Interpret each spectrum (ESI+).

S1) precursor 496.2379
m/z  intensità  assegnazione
496.2382  100  precursor
479.2111  49  C20H32N4NaO8+ (NH3 lost)
407.2271  40  C18H32N4NaO5+ (C2H3NO3 lost)
336.1914  24
382.1971  19
468.2170  19
201.1243  17  C9H17N2O3+
364.1844  14
367.1982  14  C17H27N4O5+
337.1956  13
Assignment: Likely formula C20H35N5O8 ([M+Na]+, ion C20H35N5NaO8+). (p = 0.94). Retention time: 1.1 min.

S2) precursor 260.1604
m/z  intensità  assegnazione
84.0452  100  C4H6NO+
242.1508  78  C11H20N3O3+ (H2O lost)
86.0968  60  C5H12N+
132.1023  60  C6H14NO2+
197.1284  49  C10H17N2O2+ (CH5NO2 lost)
83.0614  33  C4H7N2+
196.1442  29
101.0716  22  C4H9N2O+
129.0677  12
152.1063  9
Assignment: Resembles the [M+H]+ spectrum of gamma-Glutamylleucine (CC(C)CC(NC(=O)CCC(N)C(=O)O)C(=O)O, m/z 261.1445); the precursor differs by +HN -O. So [M+H]+ of C11H21N3O4. The scaffold is a hypothesis. Retention time: 0.7 min.

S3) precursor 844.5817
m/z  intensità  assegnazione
844.5828  100  precursor
184.0741  12  C5H15NO4P+
842.5680  5
842.6732  4
843.0656  4
621.4266  3  C36H62O6P+
447.3014  3  C27H44O3P+
117.0943  3
233.1734  2
Assignment: Level 4: C49H83NO8P+. Retention time: 10.5 min.

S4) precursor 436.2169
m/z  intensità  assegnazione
436.2163  100  precursor
308.1578  55
391.1949  41  C17H28N4NaO5+ (CH3NO lost)
211.1053  15  C8H16N2NaO3+
419.1902  15  C18H28N4NaO6+ (NH3 lost)
392.1977  9
309.1602  8
244.1271  8  C8H19N3NaO4+
337.1547  6
266.1087  5  C5H17N5NaO6+
Assignment: Likely formula C18H31N5O6 ([M+Na]+, ion C18H31N5NaO6+). (p = 0.95). Retention time: 1.3 min.
Possible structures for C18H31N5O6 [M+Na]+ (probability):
  CC(C)CC(N)C(=O)NCC(=O)N1CCCC1C(=O)NC(CCC(N)=O)C(=O)O (in silico) (7%)
  CCC(C)C(N)C(=O)NCC(=O)N1CCCC1C(=O)NC(CCC(N)=O)C(=O)O (in silico) (3%)
  none of these (90%)

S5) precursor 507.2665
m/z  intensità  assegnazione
216.1232  100  C10H18NO4+
263.1755  56  C15H23N2O2+
293.1860  37  C16H25N2O3+
311.1968  36  C16H27N2O4+
212.1278  35  C11H18NO3+
423.2244  31
234.1337  31  C10H20NO5+
453.2350  25  C21H33N4O7+ (3 H2O lost)
198.1130  25  C10H16NO3+
180.1019  22  C10H14NO2+
Assignment: Likely formula C21H38N4O10 ([M+H]+, ion C21H39N4O10+). (p = 0.92). Retention time: 0.6 min.
Possible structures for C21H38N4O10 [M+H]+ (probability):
  CC(C)CC(NC(=O)C(NCC(=O)C(O)C(O)C(O)CO)C(C)C)C(=O)NC(CC(N)=O)C(=O)O (in silico) (11%)
  CCC(C)C(NC(=O)C(NCC(=O)C(O)C(O)C(O)CO)C(C)C)C(=O)NC(CC(N)=O)C(=O)O (in silico) (5%)
  none of these (84%)

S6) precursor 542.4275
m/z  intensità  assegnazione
133.0861  100  C6H13O3+
177.1124  61  C8H17O4+
89.0606  45  C4H9O2+
525.4016  31  C27H57O9+ (NH3 lost)
243.2337  16
371.2249  16
155.1796  16  C11H23+
117.0910  14  C6H13O2+
178.1174  10
199.2049  7
Assignment: Likely formula C27H56O9 ([M+NH4]+, ion C27H60NO9+). (p = 0.96). Retention time: 7.5 min.
Possible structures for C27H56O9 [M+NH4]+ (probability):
  CCCCCCCCCCCOCCOCCOCCOCCOCCOCCOCCOCCO (50%)
  none of these (50%)

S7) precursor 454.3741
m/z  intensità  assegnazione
133.0858  100  C6H13O3+
89.0601  60  C4H9O2+
283.1746  41  C12H27O7+
437.3553  28
155.1816  22
177.1151  22  C11H15NO+•
221.1358  14
134.0844  13
85.1042  11
243.2373  9
Assignment: Ion formula C23H52NO7+; adduct and structure open. (p = 0.99). Retention time: 7.5 min.

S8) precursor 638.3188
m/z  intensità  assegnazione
227.1030  100  C10H15N2O4+
374.1714  86  C19H24N3O5+
638.3190  63  precursor
245.1285  50  C14H17N2O2+
326.1717  45  C15H24N3O5+
491.2507  40  C24H35N4O7+
217.1339  39  C13H17N2O+
473.2401  39  C24H33N4O6+
199.1081  29  C9H15N2O3+
445.2458  23  C23H33N4O5+
Assignment: Likely formula C33H43N5O8 ([M+H]+, ion C33H44N5O8+). (p = 1.00). Retention time: 4.3 min.
Possible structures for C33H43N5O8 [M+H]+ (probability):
  CC(C)C(NC(=O)C(CCC(=O)O)NC(=O)C1CCCN1C(=O)C(N)Cc1ccccc1)C(=O)NC(Cc1ccccc1)C(=O)O (in silico) (22%)
  none of these (78%)

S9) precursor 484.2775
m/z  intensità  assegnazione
244.1298  100  C10H18N3O4+
147.0760  36  C5H11N2O3+
213.1604  26  C11H21N2O2+
245.1354  10
100.0761  9  C5H10NO+
227.1042  9  C10H15N2O4+
214.1639  6
70.0666  5
130.0489  5
86.0976  4  C5H12N+
Assignment: Ion formula C22H38N5O7+; adduct and structure open. (p = 0.98). Retention time: 2.8 min.

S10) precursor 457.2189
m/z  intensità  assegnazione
373.1771  100  C20H25N2O5+ (CH8O4 lost)
421.1967  58  C21H29N2O7+ (2 H2O lost)
280.1176  54  C14H18NO5+
136.0762  53  C8H10NO+
374.1788  30
262.1060  22
214.0868  20  C13H12NO2+
210.1134  20  C11H16NO3+
403.1885  15  C21H27N2O6+ (3 H2O lost)
295.1629  14
Assignment: Likely formula C21H32N2O9 ([M+H]+, ion C21H33N2O9+). (p = 0.90). Retention time: 2.4 min.

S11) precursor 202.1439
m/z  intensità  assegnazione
156.1385  100  C9H18NO+ (CH2O2 lost)
100.0767  21  C5H10NO+
114.0915  13  C6H12NO+ (C4H8O2 lost)
96.0811  8  C6H10N+
138.1274  7  C9H16N+ (CH2O2 + H2O lost)
70.0664  6
128.1430  6  C8H18N+ (C2H2O3 lost)
157.1430  6
82.0664  6
120.0817  5  C8H10N+ (C2H10O3 lost)
Assignment: Likely formula C10H19NO3 ([M+H]+, ion C10H20NO3+). (p = 0.97). Retention time: 0.6 min.
Possible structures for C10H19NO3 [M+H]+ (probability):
  CC(=O)C(C)NC(CC(C)C)C(=O)O (in silico) (8%)
  CCC(C)C(NC(C)C(C)=O)C(=O)O (in silico) (7%)
  none of these (85%)

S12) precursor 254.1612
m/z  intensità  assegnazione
195.1127  100  C10H15N2O2+ (CH5N3 lost)
167.1182  28  C9H15N2O+ (C2H5N3O lost)
125.0714  22  C6H9N2O+
254.1609  11  precursor
196.1163  9
98.0608  8  C5H8NO+
194.1285  4
154.0745  4
135.0677  3
168.1215  3
Assignment: Ion formula C11H20N5O2+; adduct and structure open. (p = 1.00). Retention time: 0.4 min.

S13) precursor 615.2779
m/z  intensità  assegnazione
247.1107  100
615.2803  30  precursor
369.1760  17
240.1336  14  C9H16N6O2+•
351.1690  14
150.0600  14
248.1161  10
129.1036  9  C6H13N2O+
70.0665  7
209.0915  6
Assignment: Likely formula C26H42N6O9S ([M+H]+, ion C26H43N6O9S+). (p = 0.92). Retention time: 1.8 min.
Possible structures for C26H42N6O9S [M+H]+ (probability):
  CSCCC(NC(=O)C1CCCN1C(=O)C(CCC(=O)O)NC(=O)C(CCCCN)NC(=O)C1CCC(=O)N1)C(=O)O (in silico) (23%)
  none of these (77%)

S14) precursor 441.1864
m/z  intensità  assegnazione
280.1181  100  C14H18NO5+
405.1658  74  C20H25N2O7+ (2 H2O lost)
357.1452  63  C19H21N2O5+ (CH8O4 lost)
136.0759  22  C8H10NO+
281.1195  21
406.1693  18
262.1074  17  C14H16NO4+
279.1335  16  C14H19N2O4+
116.0716  16  C5H10NO2+
358.1483  15
Assignment: Likely formula C20H28N2O9 ([M+H]+, ion C20H29N2O9+). (p = 0.96). Retention time: 0.8 min.
Possible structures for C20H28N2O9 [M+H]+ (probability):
  O=C(CNC(Cc1ccc(O)cc1)C(=O)N1CCCC1C(=O)O)C(O)C(O)C(O)CO (in silico) (7%)
  O=C(O)C1CCCN1C(=O)C(Cc1ccc(O)cc1)NCC1(O)OC(CO)C(O)C1O (in silico) (6%)
  none of these (87%)

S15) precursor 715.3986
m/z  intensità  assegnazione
228.1333  100  C8H16N6O2+•
471.2211  94  C19H31N6O8+
357.1761  68  C14H29O10+
584.3008  60
244.0920  59  C7H12N6O4+•
200.1402  50  C9H18N3O2+
715.3969  49  precursor
358.1367  48
454.1958  42
472.2199  31  C22H34NO10+
Assignment: Likely formula C31H54N8O11 ([M+H]+, ion C31H55N8O11+). (p = 0.97). Retention time: 3.9 min.

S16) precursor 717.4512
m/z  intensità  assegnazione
200.1393  100  C9H18N3O2+
228.1341  61  C10H18N3O3+
359.2296  26
245.1862  10  C12H25N2O3+
201.1421  10
183.1125  9  C9H15N2O2+
342.2033  7
325.1761  7  C16H25N2O5+
229.1371  7
341.2191  5
Assignment: Ion formula C32H61N8O10+; adduct and structure open. (p = 0.99). Retention time: 3.5 min.

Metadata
Source given for the study: food metagenome
Mass spectrometer: maXis
Extract: ethanol
Method: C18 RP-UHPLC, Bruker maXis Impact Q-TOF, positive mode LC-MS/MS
Material: food and beverage
Project: Global Foodomics dataset 3500
MassIVE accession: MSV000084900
